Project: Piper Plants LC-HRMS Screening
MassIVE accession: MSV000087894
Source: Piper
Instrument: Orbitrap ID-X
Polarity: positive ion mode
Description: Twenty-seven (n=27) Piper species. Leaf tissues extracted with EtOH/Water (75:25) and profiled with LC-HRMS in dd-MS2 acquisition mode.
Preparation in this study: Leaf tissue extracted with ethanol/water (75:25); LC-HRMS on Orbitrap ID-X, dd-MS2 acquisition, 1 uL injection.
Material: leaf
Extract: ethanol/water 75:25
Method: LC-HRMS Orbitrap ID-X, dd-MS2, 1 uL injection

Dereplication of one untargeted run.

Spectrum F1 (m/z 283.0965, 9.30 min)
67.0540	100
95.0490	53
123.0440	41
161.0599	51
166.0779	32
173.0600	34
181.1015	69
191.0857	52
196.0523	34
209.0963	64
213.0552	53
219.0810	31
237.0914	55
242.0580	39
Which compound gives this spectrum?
The ion is C17H15O4+. Estimated probability 1.00.
Annotated peaks: 67.0540 C5H7+; 95.0490 C6H7O+; 123.0440 C7H7O2+; 161.0599 C10H9O2+; 166.0779 C13H10+•; 173.0600 C11H9O2+; 181.1015 C14H13+; 191.0857 C15H11+ (C2H4O4 lost); 196.0523 C13H8O2+•; 209.0963 C15H13O+ (C2H2O3 lost); 213.0552 C13H9O3+ (C4H6O lost); 219.0810 C16H11O+ (CH2O2 + H2O lost); 237.0914 C16H13O2+ (CH2O2 lost); 242.0580 C14H10O4+•

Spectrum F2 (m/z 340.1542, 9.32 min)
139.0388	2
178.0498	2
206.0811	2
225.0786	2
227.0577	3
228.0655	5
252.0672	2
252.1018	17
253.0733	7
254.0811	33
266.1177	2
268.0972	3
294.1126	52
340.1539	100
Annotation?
The ion is C20H22NO4+. Estimated probability 1.00.
Annotated peaks: 206.0811 C11H12NO3+; 228.0655 C13H10NO3+; 252.1018 C16H14NO2+ (C4H8O2 lost); 253.0733 C15H11NO3+•; 254.0811 C15H12NO3+ (C5H10O lost); 266.1177 C17H16NO2+ (C3H6O2 lost); 268.0972 C16H14NO3+ (C4H8O lost); 294.1126 C18H16NO3+ (C2H6O lost); 340.1539 precursor

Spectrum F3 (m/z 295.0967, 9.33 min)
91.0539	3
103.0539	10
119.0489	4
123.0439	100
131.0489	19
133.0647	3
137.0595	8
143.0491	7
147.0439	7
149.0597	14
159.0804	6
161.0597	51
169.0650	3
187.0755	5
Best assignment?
The ion is C18H15O4+. Estimated probability 0.96.
Annotated peaks: 103.0539 C8H7+; 119.0489 C8H7O+; 123.0439 C7H7O2+; 131.0489 C9H7O+; 137.0595 C8H9O2+; 143.0491 C10H7O+; 147.0439 C9H7O2+; 149.0597 C9H9O2+; 159.0804 C11H11O+; 161.0597 C10H9O2+; 187.0755 C12H11O2+

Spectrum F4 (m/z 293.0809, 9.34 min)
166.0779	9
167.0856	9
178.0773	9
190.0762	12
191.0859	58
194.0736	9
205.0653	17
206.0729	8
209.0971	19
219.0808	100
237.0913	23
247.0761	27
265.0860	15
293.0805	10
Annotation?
The ion is C18H13O4+. Estimated probability 1.00.
Annotated peaks: 191.0859 C15H11+; 205.0653 C15H9O+ (C3H4O3 lost); 219.0808 C16H11O+ (C2H2O3 lost); 237.0913 C16H13O2+ (C2O2 lost); 265.0860 C17H13O3+ (CO lost); 293.0805 precursor

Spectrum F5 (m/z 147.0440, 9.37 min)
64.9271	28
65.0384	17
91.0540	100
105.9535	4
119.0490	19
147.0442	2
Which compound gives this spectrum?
The ion is C9H7O2+. Estimated probability 1.00.
Annotated peaks: 65.0384 C5H5+ (C4H2O2 lost); 91.0540 C7H7+ (C2O2 lost); 119.0490 C8H7O+ (CO lost); 147.0442 precursor

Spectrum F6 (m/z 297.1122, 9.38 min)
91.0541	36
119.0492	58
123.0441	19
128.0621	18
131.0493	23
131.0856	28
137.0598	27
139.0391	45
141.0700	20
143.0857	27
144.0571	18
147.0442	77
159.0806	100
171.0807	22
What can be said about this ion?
The ion is C18H17O4+. Estimated probability 0.99.
Annotated peaks: 91.0541 C7H7+; 119.0492 C8H7O+; 123.0441 C7H7O2+; 128.0621 C10H8+•; 131.0493 C9H7O+; 131.0856 C10H11+; 137.0598 C8H9O2+; 139.0391 C7H7O3+; 141.0700 C11H9+; 143.0857 C11H11+; 144.0571 C10H8O+•; 147.0442 C9H7O2+; 159.0806 C11H11O+; 171.0807 C12H11O+

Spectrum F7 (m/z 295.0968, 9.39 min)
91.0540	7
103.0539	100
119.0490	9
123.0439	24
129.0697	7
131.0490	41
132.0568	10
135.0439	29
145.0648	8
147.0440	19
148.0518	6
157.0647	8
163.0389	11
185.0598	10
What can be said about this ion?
The ion is C18H15O4+. Estimated probability 0.99.
Annotated peaks: 91.0540 C7H7+; 103.0539 C8H7+; 119.0490 C8H7O+; 123.0439 C7H7O2+; 129.0697 C10H9+; 131.0490 C9H7O+; 132.0568 C9H8O+•; 135.0439 C8H7O2+; 145.0648 C10H9O+; 147.0440 C9H7O2+; 157.0647 C11H9O+; 163.0389 C9H7O3+; 185.0598 C12H9O2+

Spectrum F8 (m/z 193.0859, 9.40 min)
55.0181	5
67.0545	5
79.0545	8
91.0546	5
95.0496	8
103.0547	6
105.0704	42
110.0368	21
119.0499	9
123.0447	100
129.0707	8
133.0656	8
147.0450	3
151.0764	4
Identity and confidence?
The ion is C11H13O3+. Possibly formed in the source. Estimated probability 1.00.
Annotated peaks: 55.0181 C3H3O+; 67.0545 C5H7+; 79.0545 C6H7+; 91.0546 C7H7+; 95.0496 C6H7O+ (C5H6O2 lost); 103.0547 C8H7+ (C3H6O3 lost); 105.0704 C8H9+ (C3H4O3 lost); 110.0368 C6H6O2+•; 119.0499 C8H7O+ (C3H6O2 lost); 123.0447 C7H7O2+ (C4H6O lost); 129.0707 C10H9+ (CH2O2 + H2O lost); 133.0656 C9H9O+ (C2H4O2 lost)

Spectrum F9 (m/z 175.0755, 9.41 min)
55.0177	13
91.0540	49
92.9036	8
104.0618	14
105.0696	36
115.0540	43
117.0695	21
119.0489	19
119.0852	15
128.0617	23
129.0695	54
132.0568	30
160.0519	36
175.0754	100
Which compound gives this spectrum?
The ion is C11H11O2+. Estimated probability 1.00.
Annotated peaks: 55.0177 C3H3O+; 91.0540 C7H7+ (C4H4O2 lost); 104.0618 C8H8+•; 105.0696 C8H9+ (C3H2O2 lost); 115.0540 C9H7+ (C2H4O2 lost); 117.0695 C9H9+ (C2H2O2 lost); 119.0489 C8H7O+ (C3H4O lost); 119.0852 C9H11+ (C2O2 lost); 128.0617 C10H8+•; 129.0695 C10H9+ (CH2O2 lost); 132.0568 C9H8O+•; 160.0519 C10H8O2+•; 175.0754 precursor

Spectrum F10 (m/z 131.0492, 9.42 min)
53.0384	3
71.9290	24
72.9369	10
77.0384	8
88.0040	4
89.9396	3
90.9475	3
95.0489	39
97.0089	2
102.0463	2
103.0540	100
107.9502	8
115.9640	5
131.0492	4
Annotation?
The ion is C9H7O+. Estimated probability 1.00.
Annotated peaks: 77.0384 C6H5+ (C3H2O lost); 103.0540 C8H7+ (CO lost); 131.0492 precursor

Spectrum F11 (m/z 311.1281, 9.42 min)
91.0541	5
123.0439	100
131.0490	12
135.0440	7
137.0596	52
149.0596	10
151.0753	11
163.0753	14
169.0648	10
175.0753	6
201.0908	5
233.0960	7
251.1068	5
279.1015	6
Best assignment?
The ion is C19H19O4+. Estimated probability 1.00.
Annotated peaks: 91.0541 C7H7+; 123.0439 C7H7O2+; 131.0490 C9H7O+; 135.0440 C8H7O2+; 137.0596 C8H9O2+; 149.0596 C9H9O2+; 151.0753 C9H11O2+; 163.0753 C10H11O2+; 169.0648 C12H9O+; 175.0753 C11H11O2+; 201.0908 C13H13O2+; 233.0960 C17H13O+ (C2H6O3 lost); 251.1068 C17H15O2+ (C2H4O2 lost); 279.1015 C18H15O3+ (CH4O lost)

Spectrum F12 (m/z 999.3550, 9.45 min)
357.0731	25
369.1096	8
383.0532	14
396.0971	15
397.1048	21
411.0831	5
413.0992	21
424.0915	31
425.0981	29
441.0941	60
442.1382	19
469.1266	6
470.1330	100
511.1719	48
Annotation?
No annotation.

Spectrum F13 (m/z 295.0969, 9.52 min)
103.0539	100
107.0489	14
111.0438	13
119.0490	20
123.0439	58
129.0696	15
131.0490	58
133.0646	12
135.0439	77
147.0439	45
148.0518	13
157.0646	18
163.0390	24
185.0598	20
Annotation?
The ion is C18H15O4+. Estimated probability 0.99.
Annotated peaks: 103.0539 C8H7+; 107.0489 C7H7O+; 111.0438 C6H7O2+; 119.0490 C8H7O+; 123.0439 C7H7O2+; 129.0696 C10H9+; 131.0490 C9H7O+; 133.0646 C9H9O+; 135.0439 C8H7O2+; 147.0439 C9H7O2+; 148.0518 C9H8O2+•; 157.0646 C11H9O+; 163.0390 C9H7O3+; 185.0598 C12H9O2+

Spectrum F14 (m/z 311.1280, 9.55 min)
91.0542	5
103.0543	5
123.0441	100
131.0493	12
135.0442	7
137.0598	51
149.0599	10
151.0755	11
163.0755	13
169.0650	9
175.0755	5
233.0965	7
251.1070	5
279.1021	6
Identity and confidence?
The ion is C19H19O4+. Estimated probability 1.00.
Annotated peaks: 91.0542 C7H7+; 103.0543 C8H7+; 123.0441 C7H7O2+; 131.0493 C9H7O+; 135.0442 C8H7O2+; 137.0598 C8H9O2+; 149.0599 C9H9O2+; 151.0755 C9H11O2+; 163.0755 C10H11O2+; 169.0650 C12H9O+; 175.0755 C11H11O2+; 233.0965 C17H13O+ (C2H6O3 lost); 251.1070 C17H15O2+ (C2H4O2 lost); 279.1021 C18H15O3+ (CH4O lost)

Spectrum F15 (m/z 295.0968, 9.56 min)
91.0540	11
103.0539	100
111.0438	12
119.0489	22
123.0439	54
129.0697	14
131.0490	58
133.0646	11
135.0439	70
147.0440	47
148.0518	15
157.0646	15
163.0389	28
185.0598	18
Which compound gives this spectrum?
C18H15O4+; most likely C18H14O4 as [M+H]+. No structure assigned. Estimated probability 0.78.
Annotated peaks: 91.0540 C7H7+; 103.0539 C8H7+; 111.0438 C6H7O2+; 119.0489 C8H7O+; 123.0439 C7H7O2+; 129.0697 C10H9+; 131.0490 C9H7O+; 133.0646 C9H9O+; 135.0439 C8H7O2+; 147.0440 C9H7O2+; 148.0518 C9H8O2+•; 157.0646 C11H9O+; 163.0389 C9H7O3+; 185.0598 C12H9O2+

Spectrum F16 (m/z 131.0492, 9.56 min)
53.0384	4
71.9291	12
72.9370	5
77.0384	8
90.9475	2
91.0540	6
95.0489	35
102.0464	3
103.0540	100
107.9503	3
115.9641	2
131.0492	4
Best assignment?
The ion is C9H7O+. Estimated probability 1.00. Co-elutes with F13, which gives this ion as a fragment: possibly formed in the source.
Annotated peaks: 77.0384 C6H5+ (C3H2O lost); 103.0540 C8H7+ (CO lost); 131.0492 precursor

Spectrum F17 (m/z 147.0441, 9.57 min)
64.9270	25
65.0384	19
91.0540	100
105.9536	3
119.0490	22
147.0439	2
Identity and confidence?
The ion is C9H7O2+. Estimated probability 1.00.
Annotated peaks: 65.0384 C5H5+ (C4H2O2 lost); 91.0540 C7H7+ (C2O2 lost); 119.0490 C8H7O+ (CO lost); 147.0439 precursor

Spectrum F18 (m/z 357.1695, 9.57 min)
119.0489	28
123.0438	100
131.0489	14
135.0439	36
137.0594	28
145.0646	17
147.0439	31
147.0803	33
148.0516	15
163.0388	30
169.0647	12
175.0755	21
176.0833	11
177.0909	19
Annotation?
Best ion formula, uncertain: C21H25O5+. Estimated probability 0.86.
Annotated peaks: 119.0489 C8H7O+; 123.0438 C7H7O2+; 131.0489 C9H7O+; 135.0439 C8H7O2+; 137.0594 C8H9O2+; 145.0646 C10H9O+; 147.0439 C9H7O2+; 147.0803 C10H11O+; 148.0516 C9H8O2+•; 163.0388 C9H7O3+; 169.0647 C12H9O+; 175.0755 C11H11O2+; 176.0833 C11H12O2+•; 177.0909 C11H13O2+

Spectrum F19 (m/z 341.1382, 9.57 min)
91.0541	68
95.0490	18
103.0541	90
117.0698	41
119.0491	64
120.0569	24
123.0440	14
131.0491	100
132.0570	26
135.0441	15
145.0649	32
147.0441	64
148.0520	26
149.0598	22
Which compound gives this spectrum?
The ion is C20H21O5+. Estimated probability 1.00.
Annotated peaks: 91.0541 C7H7+; 95.0490 C6H7O+; 103.0541 C8H7+; 117.0698 C9H9+; 119.0491 C8H7O+; 120.0569 C8H8O+•; 123.0440 C7H7O2+; 131.0491 C9H7O+; 132.0570 C9H8O+•; 135.0441 C8H7O2+; 145.0649 C10H9O+; 147.0441 C9H7O2+; 148.0520 C9H8O2+•; 149.0598 C9H9O2+

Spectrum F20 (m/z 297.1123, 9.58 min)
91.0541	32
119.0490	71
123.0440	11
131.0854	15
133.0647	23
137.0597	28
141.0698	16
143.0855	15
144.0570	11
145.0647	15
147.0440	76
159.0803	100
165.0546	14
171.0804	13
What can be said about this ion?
The ion is C18H17O4+. Estimated probability 0.99.
Annotated peaks: 91.0541 C7H7+; 119.0490 C8H7O+; 123.0440 C7H7O2+; 131.0854 C10H11+; 133.0647 C9H9O+; 137.0597 C8H9O2+; 141.0698 C11H9+; 143.0855 C11H11+; 144.0570 C10H8O+•; 145.0647 C10H9O+; 147.0440 C9H7O2+; 159.0803 C11H11O+; 165.0546 C9H9O3+; 171.0804 C12H11O+

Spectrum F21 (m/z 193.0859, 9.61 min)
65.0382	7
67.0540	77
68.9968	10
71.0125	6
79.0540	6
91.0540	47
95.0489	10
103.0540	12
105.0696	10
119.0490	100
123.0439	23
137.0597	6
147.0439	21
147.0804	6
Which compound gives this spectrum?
The ion is C11H13O3+. Estimated probability 1.00.
Annotated peaks: 65.0382 C5H5+; 67.0540 C5H7+; 68.9968 C3HO2+; 71.0125 C3H3O2+; 79.0540 C6H7+; 91.0540 C7H7+; 95.0489 C6H7O+ (C5H6O2 lost); 103.0540 C8H7+ (C3H6O3 lost); 105.0696 C8H9+ (C3H4O3 lost); 119.0490 C8H7O+ (C3H6O2 lost); 123.0439 C7H7O2+ (C4H6O lost); 137.0597 C8H9O2+ (C3H4O lost); 147.0439 C9H7O2+ (C2H6O lost); 147.0804 C10H11O+ (CH2O2 lost)

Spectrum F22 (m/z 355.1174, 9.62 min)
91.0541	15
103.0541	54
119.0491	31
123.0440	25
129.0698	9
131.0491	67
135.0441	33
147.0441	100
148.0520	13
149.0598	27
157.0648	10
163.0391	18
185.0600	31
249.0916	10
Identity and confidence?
C20H19O6+; most likely C20H18O6 as [M+H]+. No structure assigned. Estimated probability 0.76.
Annotated peaks: 91.0541 C7H7+; 103.0541 C8H7+; 119.0491 C8H7O+; 123.0440 C7H7O2+; 129.0698 C10H9+; 131.0491 C9H7O+; 135.0441 C8H7O2+; 147.0441 C9H7O2+; 148.0520 C9H8O2+•; 149.0598 C9H9O2+; 157.0648 C11H9O+; 163.0391 C9H7O3+; 185.0600 C12H9O2+; 249.0916 C17H13O2+

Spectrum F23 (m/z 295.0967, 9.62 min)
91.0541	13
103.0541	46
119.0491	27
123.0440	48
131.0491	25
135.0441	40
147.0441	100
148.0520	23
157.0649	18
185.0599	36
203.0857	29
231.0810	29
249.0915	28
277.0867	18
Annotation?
The ion is C18H15O4+. Estimated probability 0.99.
Annotated peaks: 91.0541 C7H7+; 103.0541 C8H7+; 119.0491 C8H7O+; 123.0440 C7H7O2+; 131.0491 C9H7O+; 135.0441 C8H7O2+; 147.0441 C9H7O2+; 148.0520 C9H8O2+•; 157.0649 C11H9O+; 185.0599 C12H9O2+; 203.0857 C16H11+ (C2H4O4 lost); 231.0810 C17H11O+ (CH2O2 + H2O lost); 249.0915 C17H13O2+ (CH2O2 lost)

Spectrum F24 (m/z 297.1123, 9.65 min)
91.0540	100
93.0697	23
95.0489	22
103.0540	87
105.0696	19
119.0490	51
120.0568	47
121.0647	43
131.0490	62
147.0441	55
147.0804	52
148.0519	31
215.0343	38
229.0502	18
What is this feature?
The ion is C18H17O4+. Estimated probability 1.00.
Annotated peaks: 91.0540 C7H7+; 93.0697 C7H9+; 95.0489 C6H7O+; 103.0540 C8H7+; 105.0696 C8H9+; 119.0490 C8H7O+; 120.0568 C8H8O+•; 121.0647 C8H9O+; 131.0490 C9H7O+; 147.0441 C9H7O2+; 147.0804 C10H11O+; 148.0519 C9H8O2+•; 215.0343 C12H7O4+ (C6H10 lost); 229.0502 C13H9O4+ (C5H8 lost)

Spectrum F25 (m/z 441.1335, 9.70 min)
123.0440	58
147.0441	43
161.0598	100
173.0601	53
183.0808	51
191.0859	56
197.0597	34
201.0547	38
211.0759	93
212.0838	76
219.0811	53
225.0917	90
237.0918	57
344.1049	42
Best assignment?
The ion is C27H21O6+. This ion alone may not settle the call. Estimated probability 0.95.
Annotated peaks: 123.0440 C7H7O2+; 147.0441 C9H7O2+; 161.0598 C10H9O2+; 173.0601 C11H9O2+; 183.0808 C13H11O+; 191.0859 C15H11+; 197.0597 C13H9O2+; 201.0547 C12H9O3+; 211.0759 C14H11O2+; 212.0838 C14H12O2+•; 219.0811 C16H11O+; 225.0917 C15H13O2+; 344.1049 C22H16O4+•

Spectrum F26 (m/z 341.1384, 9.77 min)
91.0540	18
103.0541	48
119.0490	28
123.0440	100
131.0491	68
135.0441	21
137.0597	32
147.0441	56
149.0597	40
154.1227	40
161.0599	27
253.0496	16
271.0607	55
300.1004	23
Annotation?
The ion is C20H21O5+. Estimated probability 1.00.
Annotated peaks: 91.0540 C7H7+; 103.0541 C8H7+; 119.0490 C8H7O+; 123.0440 C7H7O2+; 131.0491 C9H7O+; 135.0441 C8H7O2+; 137.0597 C8H9O2+; 147.0441 C9H7O2+; 149.0597 C9H9O2+; 161.0599 C10H9O2+; 253.0496 C15H9O4+ (C5H12O lost); 271.0607 C15H11O5+ (C5H10 lost)

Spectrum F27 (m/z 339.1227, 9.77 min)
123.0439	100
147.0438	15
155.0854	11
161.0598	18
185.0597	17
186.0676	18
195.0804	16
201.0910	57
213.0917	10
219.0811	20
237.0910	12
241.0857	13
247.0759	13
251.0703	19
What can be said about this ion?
The ion is C20H19O5+. Estimated probability 0.98.
Annotated peaks: 123.0439 C7H7O2+; 147.0438 C9H7O2+; 155.0854 C12H11+; 161.0598 C10H9O2+; 185.0597 C12H9O2+; 186.0676 C12H10O2+•; 195.0804 C14H11O+; 201.0910 C13H13O2+; 213.0917 C14H13O2+; 219.0811 C16H11O+; 237.0910 C16H13O2+; 241.0857 C15H13O3+ (C5H6O2 lost); 247.0759 C17H11O2+ (C3H8O3 lost); 251.0703 C16H11O3+ (C4H8O2 lost)

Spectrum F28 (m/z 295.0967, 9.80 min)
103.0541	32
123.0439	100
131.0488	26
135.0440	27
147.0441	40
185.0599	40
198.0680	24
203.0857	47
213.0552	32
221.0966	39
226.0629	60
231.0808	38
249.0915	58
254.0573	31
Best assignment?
The ion is C18H15O4+. Estimated probability 1.00.
Annotated peaks: 103.0541 C8H7+; 123.0439 C7H7O2+; 131.0488 C9H7O+; 135.0440 C8H7O2+; 147.0441 C9H7O2+; 185.0599 C12H9O2+; 198.0680 C13H10O2+•; 203.0857 C16H11+ (C2H4O4 lost); 213.0552 C13H9O3+ (C5H6O lost); 221.0966 C16H13O+ (C2H2O3 lost); 226.0629 C14H10O3+•; 231.0808 C17H11O+ (CH2O2 + H2O lost); 249.0915 C17H13O2+ (CH2O2 lost); 254.0573 C15H10O4+•

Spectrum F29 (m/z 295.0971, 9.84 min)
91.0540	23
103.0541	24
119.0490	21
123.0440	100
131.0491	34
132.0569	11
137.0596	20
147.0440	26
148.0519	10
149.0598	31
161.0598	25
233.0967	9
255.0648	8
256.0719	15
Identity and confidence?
The ion is C18H15O4+. Estimated probability 0.96.
Annotated peaks: 91.0540 C7H7+; 103.0541 C8H7+; 119.0490 C8H7O+; 123.0440 C7H7O2+; 131.0491 C9H7O+; 132.0569 C9H8O+•; 137.0596 C8H9O2+; 147.0440 C9H7O2+; 148.0519 C9H8O2+•; 149.0598 C9H9O2+; 161.0598 C10H9O2+; 233.0967 C17H13O+ (CH2O3 lost); 255.0648 C15H11O4+ (C3H4 lost); 256.0719 C15H12O4+•

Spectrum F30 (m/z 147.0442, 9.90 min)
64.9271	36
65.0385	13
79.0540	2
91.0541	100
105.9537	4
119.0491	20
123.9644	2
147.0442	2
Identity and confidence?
The ion is C9H7O2+. Estimated probability 1.00.
Annotated peaks: 65.0385 C5H5+ (C4H2O2 lost); 91.0541 C7H7+ (C2O2 lost); 119.0491 C8H7O+ (CO lost); 147.0442 precursor
